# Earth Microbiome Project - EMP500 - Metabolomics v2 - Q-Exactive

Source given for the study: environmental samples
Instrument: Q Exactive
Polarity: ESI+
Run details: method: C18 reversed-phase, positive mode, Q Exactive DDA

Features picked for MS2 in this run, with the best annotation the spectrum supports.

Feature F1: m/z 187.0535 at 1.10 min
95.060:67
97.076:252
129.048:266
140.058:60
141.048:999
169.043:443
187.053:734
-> Likely formula C7H10N2O2S ([M+H]+, ion C7H11N2O2S+).
Peaks:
- 187.053 = C7H11N2O2S+ precursor
- 169.043 = C7H9N2OS+ loss of H2O
- 141.048 = C6H9N2S+ loss of CH2O2
- 129.048 = C5H9N2S+ loss of C2H2O2
- 97.076 = C5H9N2+ loss of C2H2O2S
- 95.060 = C5H7N2+ loss of C2H4O2S

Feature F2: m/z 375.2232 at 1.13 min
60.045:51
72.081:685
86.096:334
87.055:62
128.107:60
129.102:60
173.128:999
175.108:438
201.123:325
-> Likely formula C16H30N4O6 ([M+H]+, ion C16H31N4O6+).
Possible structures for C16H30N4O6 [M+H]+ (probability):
- CCC(C)C(NC(=O)C(N)CO)C(=O)NC(C(=O)NCC(=O)O)C(C)C (in silico), p=0.07
- CC(C)CC(NC(=O)C(N)CO)C(=O)NC(C(=O)NCC(=O)O)C(C)C (in silico), p=0.05
- not listed, p=0.88
Peaks:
- 201.123 = C9H17N2O3+
- 175.108 = C7H15N2O3+
- 173.128 = C8H17N2O2+
- 129.102 = C6H13N2O+
- 128.107 = C7H14NO+
- 87.055 = C3H7N2O+
- 86.096 = C5H12N+
- 72.081 = C4H10N+
- 60.045 = C2H6NO+

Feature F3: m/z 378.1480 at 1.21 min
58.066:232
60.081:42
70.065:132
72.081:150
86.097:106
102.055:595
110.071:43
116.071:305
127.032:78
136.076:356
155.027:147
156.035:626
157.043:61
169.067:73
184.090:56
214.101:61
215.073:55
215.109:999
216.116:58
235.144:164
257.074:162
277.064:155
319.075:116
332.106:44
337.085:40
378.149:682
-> Precursor ion composition C18H24N3O4S+; no structure assigned.
Peaks:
- 378.149 = C18H24N3O4S+ precursor
- 332.106 = C16H18N3O3S+ loss of C2H6O
- 319.075 = C15H15N2O4S+ loss of C3H9N
- 277.064 = C13H13N2O3S+
- 257.074 = C14H13N2OS+
- 235.144 = C13H19N2O2+
- 216.116 = C9H18N3OS+
- 214.101 = C9H16N3OS+
- 184.090 = C8H14N3S+
- 157.043 = C6H9N2OS+
- 156.035 = C6H8N2OS+•
- 155.027 = C6H7N2OS+
- 136.076 = C8H10NO+
- 127.032 = C5H7N2S+
- 116.071 = C5H10NO2+
- 110.071 = C5H8N3+
- 102.055 = C4H8NO2+
- 86.097 = C5H12N+
- 72.081 = C4H10N+
- 70.065 = C4H8N+
- 60.081 = C3H10N+
- 58.066 = C3H8N+

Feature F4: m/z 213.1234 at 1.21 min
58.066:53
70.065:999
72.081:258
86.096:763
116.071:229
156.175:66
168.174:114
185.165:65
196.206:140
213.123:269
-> Likely formula C10H16N2O3 ([M+H]+, ion C10H17N2O3+).
Possible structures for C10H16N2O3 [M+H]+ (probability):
- Pro-Pro, O=C(O)C1CCCN1C(=O)C1CCCN1, p=0.35
- not listed, p=0.65
Peaks:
- 213.123 = C10H17N2O3+ precursor
- 116.071 = C5H10NO2+ loss of C5H7NO
- 86.096 = C5H12N+
- 72.081 = C4H10N+
- 70.065 = C4H8N+
- 58.066 = C3H8N+

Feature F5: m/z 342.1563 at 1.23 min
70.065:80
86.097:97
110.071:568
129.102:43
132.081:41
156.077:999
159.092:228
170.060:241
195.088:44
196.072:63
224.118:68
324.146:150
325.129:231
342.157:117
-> Composition C17H20N5O3+; not identified further.
Peaks:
- 342.157 = C17H20N5O3+ precursor
- 325.129 = C17H17N4O3+ loss of NH3
- 324.146 = C17H18N5O2+ loss of H2O
- 224.118 = C14H14N3+
- 196.072 = C8H10N3O3+
- 195.088 = C8H11N4O2+
- 170.060 = C11H8NO+
- 159.092 = C10H11N2+
- 156.077 = C6H10N3O2+
- 132.081 = C9H10N+
- 129.102 = C6H13N2O+
- 110.071 = C5H8N3+
- 86.097 = C5H12N+
- 70.065 = C4H8N+

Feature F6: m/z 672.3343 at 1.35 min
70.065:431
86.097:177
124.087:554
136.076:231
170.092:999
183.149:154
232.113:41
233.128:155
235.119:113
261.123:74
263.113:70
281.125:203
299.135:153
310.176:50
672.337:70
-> Composition C32H46N7O9+; not identified further.
Peaks:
- 672.337 = C32H46N7O9+ precursor
- 299.135 = C12H19N4O5+
- 281.125 = C14H19NO5+•
- 261.123 = C14H17N2O3+
- 235.119 = C11H15N4O2+
- 233.128 = C13H17N2O2+
- 183.149 = C10H19N2O+
- 170.092 = C7H12N3O2+
- 136.076 = C8H10NO+
- 124.087 = C6H10N3+
- 86.097 = C5H12N+
- 70.065 = C4H8N+

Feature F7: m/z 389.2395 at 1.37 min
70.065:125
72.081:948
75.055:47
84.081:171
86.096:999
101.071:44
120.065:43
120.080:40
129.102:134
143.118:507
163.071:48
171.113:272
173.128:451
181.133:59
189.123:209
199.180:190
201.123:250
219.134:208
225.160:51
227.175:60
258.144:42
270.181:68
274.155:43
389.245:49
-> Likely formula C17H32N4O6 ([M+H]+, ion C17H33N4O6+). Class: Polypeptides.
Possible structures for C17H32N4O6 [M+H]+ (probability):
- CCC(C)C(NC(=O)CN)C(=O)NC(C(=O)NC(C(=O)O)C(C)O)C(C)C (in silico), p=0.13
- not listed, p=0.87
Peaks:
- 274.155 = C15H20N3O2+
- 270.181 = C13H24N3O3+
- 258.144 = C11H20N3O4+
- 227.175 = C12H23N2O2+
- 225.160 = C12H21N2O2+
- 219.134 = C9H19N2O4+
- 201.123 = C9H17N2O3+
- 199.180 = C11H23N2O+
- 189.123 = C8H17N2O3+
- 181.133 = C10H17N2O+
- 173.128 = C8H17N2O2+
- 171.113 = C8H15N2O2+
- 163.071 = C5H11N2O4+
- 143.118 = C7H15N2O+
- 129.102 = C6H13N2O+
- 120.080 = C8H10N+
- 120.065 = C4H10NO3+
- 101.071 = C4H9N2O+
- 86.096 = C5H12N+
- 84.081 = C5H10N+
- 75.055 = C2H7N2O+
- 72.081 = C4H10N+
- 70.065 = C4H8N+

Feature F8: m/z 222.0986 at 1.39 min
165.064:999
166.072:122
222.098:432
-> Likely formula C9H11N5O2 ([M+H]+, ion C9H12N5O2+). Class: Pteridines and derivatives.
Possible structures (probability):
- Isosepiapterin, CCC(=O)C1=Nc2c([nH]c(N)nc2=O)NC1 as [M+H]+, p=0.30
- Dihydrobiopterin, CC(O)C(O)C1=Nc2c([nH]c(N)nc2=O)NC1 as [M+H-H2O]+, p=0.07
- not listed, p=0.63
Peaks:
- 222.098 = C9H12N5O2+ precursor
- 166.072 = C6H8N5O+ loss of C3H4O
- 165.064 = C6H7N5O+•

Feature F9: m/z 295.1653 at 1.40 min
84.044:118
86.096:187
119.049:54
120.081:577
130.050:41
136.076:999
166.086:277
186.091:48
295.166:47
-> C15H22N2O4, [M+H]+: H-Tyr-Leu-OH or an isomer (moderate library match). CC(C)CC(NC(=O)C(N)Cc1ccc(O)cc1)C(=O)O.
Peaks:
- 295.166 = C15H23N2O4+ precursor
- 166.086 = C9H12NO2+
- 136.076 = C8H10NO+
- 120.081 = C8H10N+
- 119.049 = C8H7O+
- 86.096 = C5H12N+
- 84.044 = C4H6NO+

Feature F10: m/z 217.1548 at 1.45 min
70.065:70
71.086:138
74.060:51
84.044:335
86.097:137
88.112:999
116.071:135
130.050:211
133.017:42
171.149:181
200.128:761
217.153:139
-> Likely formula C10H20N2O3 ([M+H]+, ion C10H21N2O3+).
Possible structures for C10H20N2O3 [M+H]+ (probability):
- 2-amino-5-oxo-5-(pentylamino)pentanoic acid, CCCCCNC(=O)CCC(N)C(=O)O, p=0.17
- CC(C)CCNC(=O)CCC(N)C(=O)O (in silico), p=0.08
- 2-amino-5-(2-methylbutylamino)-5-oxopentanoic acid, CCC(C)CNC(=O)CCC(N)C(=O)O (in silico), p=0.05
- not listed, p=0.70
Peaks:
- 217.153 = C10H21N2O3+ precursor
- 200.128 = C10H18NO3+ loss of NH3
- 171.149 = C9H19N2O+ loss of CH2O2
- 130.050 = C5H8NO3+ loss of C5H13N
- 116.071 = C5H10NO2+
- 88.112 = C5H14N+
- 86.097 = C5H12N+
- 84.044 = C4H6NO+
- 74.060 = C3H8NO+
- 71.086 = C5H11+
- 70.065 = C4H8N+

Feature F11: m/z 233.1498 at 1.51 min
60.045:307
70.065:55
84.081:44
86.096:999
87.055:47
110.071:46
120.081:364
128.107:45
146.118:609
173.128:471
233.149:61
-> Likely formula C10H20N2O4 ([M+H]+, ion C10H21N2O4+). Class: Carboxylic acids and derivatives.
Possible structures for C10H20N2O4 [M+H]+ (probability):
- CCC(C)C(NC(=O)C(N)CO)C(=O)OC (in silico), p=0.12
- not listed, p=0.88
Peaks:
- 233.149 = C10H21N2O4+ precursor
- 173.128 = C8H17N2O2+ loss of C2H4O2
- 146.118 = C7H16NO2+ loss of C3H5NO2
- 128.107 = C7H14NO+
- 120.081 = C8H10N+
- 87.055 = C3H7N2O+
- 86.096 = C5H12N+
- 84.081 = C5H10N+
- 70.065 = C4H8N+
- 60.045 = C2H6NO+

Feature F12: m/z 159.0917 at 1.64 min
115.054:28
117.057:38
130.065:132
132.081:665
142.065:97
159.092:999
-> Likely formula C10H10N2 ([M+H]+, ion C10H11N2+).
Possible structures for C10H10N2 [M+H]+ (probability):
- 1,2,3,4-tetrahydropyrrolo[2,3-b]indole, c1ccc2c3c([nH]c2c1)NCC3, p=0.15
- not listed, p=0.85
Peaks:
- 159.092 = C10H11N2+ precursor
- 142.065 = C10H8N+ loss of NH3
- 132.081 = C9H10N+ loss of HCN
- 130.065 = C9H8N+ loss of CH3N
- 115.054 = C9H7+ loss of CH4N2

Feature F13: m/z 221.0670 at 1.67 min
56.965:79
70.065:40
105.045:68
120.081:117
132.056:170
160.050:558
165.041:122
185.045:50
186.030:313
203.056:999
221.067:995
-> Level 2: 6-propionylpteridine-2,4(1H,3H)-dione | C9H8N4O3 | [M+H]+ | CCC(=O)c1cnc2[nH]c(=O)[nH]c(=O)c2n1. Compound class: Organoheterocyclic compounds / Pteridines and derivatives.
Peaks:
- 221.067 = C9H9N4O3+ precursor
- 203.056 = C9H7N4O2+ loss of H2O
- 185.045 = C9H5N4O+ loss of 2 H2O
- 165.041 = C6H5N4O2+ loss of C3H4O
- 160.050 = C8H6N3O+ loss of CH3NO2
- 132.056 = C7H6N3+ loss of C2H3NO3
- 105.045 = C6H5N2+

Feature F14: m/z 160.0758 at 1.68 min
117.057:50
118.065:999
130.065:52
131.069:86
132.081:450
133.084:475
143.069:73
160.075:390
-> Likely formula C10H9NO ([M+H]+, ion C10H10NO+). Class: Indoles and derivatives.
Possible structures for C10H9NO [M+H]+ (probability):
- Indole-3-acetaldehyde, O=CCc1c[nH]c2ccccc12, p=0.29
- not listed, p=0.71
Peaks:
- 160.075 = C10H10NO+ precursor
- 132.081 = C9H10N+ loss of CO
- 130.065 = C9H8N+ loss of CH2O
- 118.065 = C8H8N+ loss of C2H2O

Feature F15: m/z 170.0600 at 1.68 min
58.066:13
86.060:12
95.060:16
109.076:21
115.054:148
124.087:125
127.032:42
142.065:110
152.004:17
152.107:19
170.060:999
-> Composition C11H8NO+; not identified further.
Peaks:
- 170.060 = C11H8NO+ precursor
- 142.065 = C10H8N+ loss of CO
- 115.054 = C9H7+ loss of C2HNO

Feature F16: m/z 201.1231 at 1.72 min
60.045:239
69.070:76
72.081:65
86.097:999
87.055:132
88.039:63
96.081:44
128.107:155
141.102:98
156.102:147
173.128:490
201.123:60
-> Composition C9H17N2O3+; not identified further. Class: Carboxylic acids and derivatives.
Peaks:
- 201.123 = C9H17N2O3+ precursor
- 173.128 = C8H17N2O2+ loss of CO
- 156.102 = C8H14NO2+ loss of CH3NO
- 141.102 = C7H13N2O+ loss of C2H4O2
- 128.107 = C7H14NO+ loss of C2H3NO2
- 96.081 = C6H10N+
- 88.039 = C3H6NO2+
- 87.055 = C3H7N2O+
- 86.097 = C5H12N+
- 72.081 = C4H10N+
- 69.070 = C5H9+
- 60.045 = C2H6NO+

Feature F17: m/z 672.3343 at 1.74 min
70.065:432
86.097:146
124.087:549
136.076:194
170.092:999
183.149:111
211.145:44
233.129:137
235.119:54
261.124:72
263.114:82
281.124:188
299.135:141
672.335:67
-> Composition C32H46N7O9+; not identified further.
Peaks:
- 672.335 = C32H46N7O9+ precursor
- 299.135 = C12H19N4O5+
- 281.124 = C12H17N4O4+
- 263.114 = C12H15N4O3+
- 261.124 = C14H17N2O3+
- 235.119 = C11H15N4O2+
- 233.129 = C13H17N2O2+
- 211.145 = C11H19N2O2+
- 183.149 = C10H19N2O+
- 170.092 = C7H12N3O2+
- 136.076 = C8H10NO+
- 124.087 = C6H10N3+
- 86.097 = C5H12N+
- 70.065 = C4H8N+

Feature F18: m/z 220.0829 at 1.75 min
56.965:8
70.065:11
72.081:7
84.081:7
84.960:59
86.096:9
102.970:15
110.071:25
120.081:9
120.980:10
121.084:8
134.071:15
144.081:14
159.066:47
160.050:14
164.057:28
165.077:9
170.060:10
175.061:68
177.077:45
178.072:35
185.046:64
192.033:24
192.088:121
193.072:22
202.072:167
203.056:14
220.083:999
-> [M+H]+ of C9H9N5O2; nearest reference CCC(=O)c1cnc2[nH]c(N)nc(=O)c2n1, or a close isomer.
Peaks:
- 220.083 = C9H10N5O2+ precursor
- 203.056 = C9H7N4O2+ loss of NH3
- 202.072 = C9H8N5O+ loss of H2O
- 193.072 = C8H9N4O2+ loss of HCN
- 192.088 = C8H10N5O+ loss of CO
- 185.046 = C9H5N4O+ loss of H2O + NH3
- 178.072 = C7H8N5O+ loss of C2H2O
- 177.077 = C8H9N4O+ loss of HNCO
- 175.061 = C8H7N4O+ loss of CH3NO
- 165.077 = C7H9N4O+ loss of C2HNO
- 164.057 = C6H6N5O+ loss of C3H4O
- 160.050 = C8H6N3O+ loss of CH4N2O
- 159.066 = C8H7N4+ loss of CH3NO2
- 134.071 = C7H8N3+ loss of C2H2N2O2

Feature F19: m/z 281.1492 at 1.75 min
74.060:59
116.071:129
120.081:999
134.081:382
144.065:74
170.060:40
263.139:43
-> Likely formula C14H20N2O4 ([M+H]+, ion C14H21N2O4+). Class: Carboxylic acids and derivatives.
Possible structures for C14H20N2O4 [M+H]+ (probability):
- COC(=O)C(NC(=O)C(N)Cc1ccccc1)C(C)O (in silico), p=0.21
- not listed, p=0.79
Peaks:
- 263.139 = C14H19N2O3+ loss of H2O
- 170.060 = C11H8NO+
- 144.065 = C6H10NO3+
- 134.081 = C5H12NO3+
- 120.081 = C8H10N+
- 116.071 = C5H10NO2+
- 74.060 = C3H8NO+

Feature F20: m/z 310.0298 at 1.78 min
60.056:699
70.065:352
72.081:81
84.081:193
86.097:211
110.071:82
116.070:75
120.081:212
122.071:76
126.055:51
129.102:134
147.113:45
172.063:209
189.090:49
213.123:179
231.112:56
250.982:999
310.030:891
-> Likely formula C11H12BrN5O ([M+H]+, ion C11H13BrN5O+). Class: Carboxylic acids and derivatives.
Possible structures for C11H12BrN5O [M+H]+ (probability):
- Monobromoisophakellin, NC1=NC23CCCN2C(=O)c2[nH]cc(Br)c2C3N1, p=0.09
- monobromophakellin, NC1=NC23CCCN2C(=O)c2cc(Br)cn2C3N1, p=0.05
- NC1=NC2n3c(Br)ccc3C(=O)N3CCCC23N1, p=0.05
- not listed, p=0.81
Peaks:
- 310.030 = C11H13BrN5O+ precursor
- 250.982 = C10H8BrN2O+ loss of CH5N3
- 172.063 = C10H8N2O+•
- 122.071 = C6H8N3+
- 120.081 = C8H10N+
- 110.071 = C5H8N3+
- 84.081 = C5H10N+
- 72.081 = C4H10N+
- 70.065 = C4H8N+

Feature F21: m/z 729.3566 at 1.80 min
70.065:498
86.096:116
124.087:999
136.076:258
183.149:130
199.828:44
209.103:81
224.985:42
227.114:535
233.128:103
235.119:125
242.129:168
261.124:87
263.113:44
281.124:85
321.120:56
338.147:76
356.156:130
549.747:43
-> Likely formula C34H48N8O10 ([M+H]+, ion C34H49N8O10+). Class: Polypeptides.
Peaks:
- 281.124 = C12H17N4O4+
- 261.124 = C14H17N2O3+
- 242.129 = C14H16N3O+
- 235.119 = C11H15N4O2+
- 233.128 = C13H17N2O2+
- 227.114 = C9H15N4O3+
- 209.103 = C9H13N4O2+
- 183.149 = C10H19N2O+
- 136.076 = C8H10NO+
- 124.087 = C6H10N3+
- 86.096 = C5H12N+
- 70.065 = C4H8N+

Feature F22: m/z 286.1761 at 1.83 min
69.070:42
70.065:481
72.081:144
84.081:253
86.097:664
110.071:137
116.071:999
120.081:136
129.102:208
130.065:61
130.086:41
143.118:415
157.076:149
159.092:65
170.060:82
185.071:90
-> Likely formula C13H23N3O4 ([M+H]+, ion C13H24N3O4+). Class: Carboxylic acids and derivatives.
Possible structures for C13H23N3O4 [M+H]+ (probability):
- Gly-Ile-Pro, CCC(C)C(NC(=O)CN)C(=O)N1CCCC1C(=O)O, p=0.33
- CC(C)CC(N)C(=O)NCC(=O)N1CCCC1C(=O)O, p=0.04
- Gly-Leu-Pro, CC(C)CC(NC(=O)CN)C(=O)N1CCCC1C(=O)O, p=0.04
- not listed, p=0.59
Peaks:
- 159.092 = C10H11N2+
- 157.076 = C10H9N2+
- 143.118 = C7H15N2O+
- 130.086 = C6H12NO2+
- 130.065 = C9H8N+
- 129.102 = C6H13N2O+
- 120.081 = C8H10N+
- 116.071 = C5H10NO2+
- 110.071 = C5H8N3+
- 86.097 = C5H12N+
- 84.081 = C5H10N+
- 72.081 = C4H10N+
- 70.065 = C4H8N+
- 69.070 = C5H9+
